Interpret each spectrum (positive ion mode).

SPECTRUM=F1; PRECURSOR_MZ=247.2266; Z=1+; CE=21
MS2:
* 71.0855=36 C5H11+ (loss of C9H20O3)
* 74.0970=17
* 89.0599=77
* 101.8780=17
* 107.0703=100 C4H11O3+ (loss of C10H20)
* 227.2228=17
* 247.2269=53 precursor
$$$$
C14H31O3+; most likely C14H30O3 as [M+H]+. No structure assigned. Elutes at 225 s.
Ranked candidates for C14H30O3 [M+H]+: 2-(2-decoxyethoxy)ethanol, CCCCCCCCCCOCCOCCO: 0.41; none of these: 0.59

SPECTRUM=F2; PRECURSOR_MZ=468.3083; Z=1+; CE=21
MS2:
* 104.1071=30 C5H14NO+
* 108.9772=8
* 110.8406=7
* 120.9893=7
* 129.9707=7
* 156.8289=7
* 184.0732=51 C5H15NO4P+
* 203.0851=54
* 247.9849=8
* 450.2973=13 C22H45NO6P+ (loss of H2O)
* 468.3080=100 precursor
$$$$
[M+H]+ of LPC 14:0, C22H46NO7P (rule-based lipid annotation). Elutes at 229 s.

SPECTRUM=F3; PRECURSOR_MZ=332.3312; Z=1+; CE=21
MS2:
* 58.0652=1 C3H8N+
* 91.0541=2 C7H7+
* 164.0496=1
* 201.0719=1
* 240.2689=2 C16H34N+ (loss of C7H8)
* 278.3381=1
* 332.3311=100 precursor
$$$$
Composition C23H42N+; not identified further. Elutes at 234 s.

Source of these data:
Source: Homo sapiens; human cytomegalovirus
Instrument: Thermo Orbitrap Exploris 240
Strain: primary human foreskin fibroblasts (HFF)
Method: positive mode, reversed phase C18
Material: cultured primary fibroblast cells
Dose: 100 ug/mL
Time: 72 hours post infection
Treatment: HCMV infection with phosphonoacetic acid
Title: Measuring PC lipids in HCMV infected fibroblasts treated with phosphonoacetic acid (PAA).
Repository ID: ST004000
